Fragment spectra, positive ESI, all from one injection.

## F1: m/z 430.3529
81.0700 0.247 C6H9+
95.0855 0.424 C7H11+
109.1012 0.300 C8H13+
121.1009 0.187 C9H13+
303.2687 0.267 C21H35O+
311.2933 0.282 C20H39O2+
331.2629 0.667 C22H35O2+ (loss of C2H13NO3)
335.2940 0.276 C22H39O2+ (loss of C2H9NO3)
349.2741 1.000 C22H37O3+ (loss of C2H11NO2)
381.2995 0.426 C23H41O4+ (loss of CH7NO)
Best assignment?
C24H48NO5+; most likely C24H44O5 as [M+NH4]+. No structure assigned. Eluted at 11.2 min.

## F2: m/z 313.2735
81.0701 1.000 C6H9+
83.0857 0.703 C6H11+
95.0856 0.726 C7H11+
97.1013 0.727 C7H13+
109.1014 0.365 C8H13+
123.1168 0.570 C9H15+
141.1274 0.759 C9H17O+
245.2261 0.503 C18H29+ (loss of CH8O3)
263.2374 0.467 C18H31O+ (loss of CH6O2)
299.2576 0.822 C18H35O3+ (loss of CH2)
Identity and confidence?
The ion is C19H37O3+. Likely class: Fatty Acyls. Eluted at 11.2 min.

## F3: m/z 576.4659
83.0858 0.051 C6H11+
85.1012 0.132 C6H13+
97.1012 0.107 C7H13+
105.0005 1.000 C3H5O2S+
111.1171 0.082 C8H15+
123.0109 0.068 C3H7O3S+
262.2539 0.050 C18H32N+
291.1989 0.065 C15H31O3S+
345.2094 0.152
531.4080 0.119 C30H59O5S+ (loss of C2H7N)
Best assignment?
C32H66NO5S+; most likely C32H62O5S as [M+NH4]+. No structure assigned. Eluted at 11.3 min.

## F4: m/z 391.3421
81.0701 0.110 C6H9+
85.1012 0.520 C6H13+
89.0597 1.000
107.0854 0.111 C8H11+
121.1014 0.106 C9H13+
133.0859 0.281
135.0804 0.094 C9H11O+
149.0241 0.199
177.1275 0.306 C12H17O+
359.2579 0.209
Best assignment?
C22H47O5+; most likely C22H46O5 as [M+H]+. No structure assigned. Eluted at 11.3 min.
Candidates for C22H46O5 [M+H]+, with the chance of each: 2-[2-[2-(2-tetradecoxyethoxy)ethoxy]ethoxy]ethanol, CCCCCCCCCCCCCCOCCOCCOCCOCCO 37%; not listed 63%

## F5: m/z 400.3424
81.0698 0.070 C6H9+
89.0711 0.075
95.0857 0.085 C7H11+
109.1012 0.066 C8H13+
111.1166 0.067 C8H15+
305.2840 0.188 C21H37O+ (loss of C2H9NO3)
310.3104 0.161 C20H40NO+ (loss of C3H6O3)
333.2796 1.000 C22H37O2+ (loss of CH9NO2)
351.2907 0.082 C22H39O3+ (loss of CH7NO)
369.3016 0.072 C22H41O4+ (loss of CH5N)
Annotation?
The ion is C23H46NO4+. Eluted at 11.3 min.

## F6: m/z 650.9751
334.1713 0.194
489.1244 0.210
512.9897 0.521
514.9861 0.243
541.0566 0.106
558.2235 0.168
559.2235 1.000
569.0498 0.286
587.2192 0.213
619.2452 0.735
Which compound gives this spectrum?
Unassigned. Eluted at 11.4 min.

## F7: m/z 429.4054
81.0702 0.043 C6H9+
83.0856 0.081 C6H11+
95.0856 0.112 C7H11+
97.1011 0.046 C7H13+
114.0914 0.141 C6H12NO+
121.1012 0.044 C9H13+
123.1171 0.088 C9H15+
303.3049 0.093 C22H39+
321.3152 0.183 C22H41O+
338.3419 1.000 C22H44NO+ (loss of C3H9NO2)
Annotation?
The ion is C25H53N2O3+. Eluted at 11.5 min.

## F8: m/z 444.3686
81.0700 0.138 C6H9+
95.0856 0.194 C7H11+
109.1013 0.164 C8H13+
111.0441 0.281 C6H7O2+
121.1011 0.170 C9H13+
307.2992 0.206 C21H39O+
335.2947 0.245 C22H39O2+
345.2791 0.438 C23H37O2+ (loss of C2H13NO3)
363.2895 1.000 C23H39O3+ (loss of C2H11NO2)
381.3004 0.833 C23H41O4+ (loss of C2H9NO)
Annotation?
The ion is C25H50NO5+. Eluted at 11.6 min.

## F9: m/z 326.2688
81.0701 0.220 C6H9+
140.1434 0.636 C9H18N+
152.1073 0.174 C9H14NO+
168.1745 0.211 C11H22N+
180.1380 0.148 C11H18NO+
184.1335 0.249 C10H18NO2+
212.1647 1.000 C12H22NO2+
261.8954 0.330
285.2970 0.152
326.2692 0.573 C19H36NO3+ (precursor)
Identity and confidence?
The ion is C19H36NO3+. Eluted at 11.7 min.

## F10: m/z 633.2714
485.1989 0.049
499.2134 0.124
531.2366 0.059
559.2346 0.801 C34H31N4O4+ (loss of C3H6O2)
601.2483 0.045
633.2713 1.000 C37H37N4O6+ (precursor)
What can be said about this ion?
C37H37N4O6+; most likely C37H36N4O6 as [M+H]+. No structure assigned. Likely class: Tetrapyrroles and derivatives. Eluted at 11.7 min.

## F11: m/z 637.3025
459.2169 0.055
485.2343 0.082
503.2440 0.052
517.2599 0.053
535.2708 0.109 C33H35N4O3+
545.2549 1.000 C34H33N4O3+ (loss of C3H8O3)
563.2653 0.050 C34H35N4O4+ (loss of C3H6O2)
573.2496 0.227 C35H33N4O4+ (loss of C2H8O2)
605.2762 0.562 C36H37N4O5+ (loss of CH4O)
637.3024 0.526 C37H41N4O6+ (precursor)
Identity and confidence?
C37H41N4O6+; most likely C37H40N4O6 as [M+H]+. No structure assigned. Eluted at 11.8 min.
Candidates for C37H40N4O6 [M+H]+, with the chance of each: C=Cc1c(C)c2cc3nc(c(CC(=O)OC)c4nc(cc5[nH]c(cc1[nH]2)c(C)c5CC)C(C)=C4C(=O)OC)C(=CCC(=O)OC)C3C 26%; C=Cc1c(C)c2cc3nc(c(CCC(=O)OC)c4nc(cc5[nH]c(cc1[nH]2)c(C)c5CC)C(C)=C4C(=O)OC)C(CCC(=O)O)=C3C 3%; not listed 71%

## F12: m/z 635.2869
457.2017 0.046
470.2104 0.041 C33H28NO2+
483.2177 0.098
501.2274 0.065
515.2452 0.052
533.2549 0.065 C33H33N4O3+
543.2390 1.000 C34H31N4O3+ (loss of C3H8O3)
571.2345 0.201 C35H31N4O4+ (loss of C2H8O2)
603.2606 0.424 C36H35N4O5+ (loss of CH4O)
635.2864 0.305 C37H39N4O6+ (precursor)
What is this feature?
C37H39N4O6+; most likely C37H38N4O6 as [M+H]+. No structure assigned. Likely class: Tetrapyrroles and derivatives. Eluted at 11.8 min.
Candidates for C37H38N4O6 [M+H]+, with the chance of each: C=Cc1c(C)c2cc3[nH]c(cc4nc(c(CC(=O)OC)c5nc(cc1[nH]2)C(C)=C5C(=O)OC)C(CCC(=O)OC)=C4C)c(C)c3C=C 27%; not listed 73%

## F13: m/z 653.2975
465.2295 0.262
480.2525 0.121 C32H34NO3+
503.2446 0.368
535.2688 0.469
561.2468 0.053
579.2596 0.868 C34H35N4O5+ (loss of C3H6O2)
593.2721 0.052
594.2836 0.232
621.2684 0.258 C36H37N4O6+ (loss of CH4O)
653.2971 1.000 C37H41N4O7+ (precursor)
What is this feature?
C37H41N4O7+; most likely C37H40N4O7 as [M+H]+. No structure assigned. Eluted at 11.9 min.
Candidates for C37H40N4O7 [M+H]+, with the chance of each: C=Cc1c(C)c2cc3nc(c4c5nc(cc6[nH]c(cc1[nH]2)c(C)c6CC)C(C)=C5C(=O)OC4(OC)C(=O)OC)C(CCC(=O)OC)C3C 30%; C=Cc1c2[nH]c(c1C)C=C1N=C(C(=C(O)C(=O)OC)C3=NC(=CC4=NC(=C2)C(C)=C4CC)C(C)=C3C(=O)OC)C(CCC(=O)OC)C1C 24%; CCC1=C(C=O)c2cc3[nH]c(cc4nc(c5c6[nH]c(cc1n2)c(C)c6C(=O)C5(OC)C(=O)OC)C(CCC(=O)OC)C4C)c(C)c3CC (in silico) 3%; not listed 43%

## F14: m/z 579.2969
407.2227 0.161
421.2387 0.194
422.2480 0.111 C30H32NO+
476.2213 0.078 C32H30NO3+
477.2274 0.083 C30H29N4O2+
504.2526 0.068 C34H34NO3+ (loss of CH5N3O)
508.2843 0.055 C34H38NO3+ (loss of CHN3O)
564.2736 0.915 C34H36N4O4+•
579.2967 1.000 C35H39N4O4+ (precursor)
What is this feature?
C35H39N4O4+; most likely C35H38N4O4 as [M+H]+. No structure assigned. Eluted at 12.4 min.
Candidates for C35H38N4O4 [M+H]+, with the chance of each: CCC1=C(C)C2=NC1=CC1=C(C)C3=C(O)CC(=C4NC(=C(C)C5=NC(=C2)C(C(C)=O)=C5C)C(C)C4CCC(=O)OC)C3=N1 13%; CCC(O)=C1C2=NC(=C1C)C=C1NC(=C3CC(=O)C4=C(C)C(=CC5=NC(=C2)C(C)=C5CC)N=C34)C(CCC(=O)OC)C1C 6%; not listed 81%

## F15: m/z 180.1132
97.0760 0.069 C5H9N2+ (loss of C4H5NO)
121.0399 0.142 C6H5N2O+ (loss of C3H9N)
121.0760 0.114 C7H9N2+ (loss of C2H5NO)
124.0869 0.137 C6H10N3+ (loss of C3H4O)
135.0916 0.076 C8H11N2+ (loss of CH3NO)
138.1025 0.872 C7H12N3+ (loss of C2H2O)
139.0866 0.118 C7H11N2O+ (loss of C2H3N)
162.1026 0.112 C9H12N3+ (loss of H2O)
163.0864 0.185 C9H11N2O+ (loss of NH3)
180.1133 1.000 C9H14N3O+ (precursor)
Annotation?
C9H14N3O+; most likely C9H13N3O as [M+H]+. No structure assigned. Eluted at 12.8 min.

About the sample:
Source given for the study: environmental samples
Instrument: Q Exactive
Preparation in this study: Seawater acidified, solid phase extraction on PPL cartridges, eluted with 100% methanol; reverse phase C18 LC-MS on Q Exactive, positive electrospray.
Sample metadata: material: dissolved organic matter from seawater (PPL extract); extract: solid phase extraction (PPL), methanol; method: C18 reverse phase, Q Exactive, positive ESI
Project: Lab ETNP 2017 and 2018
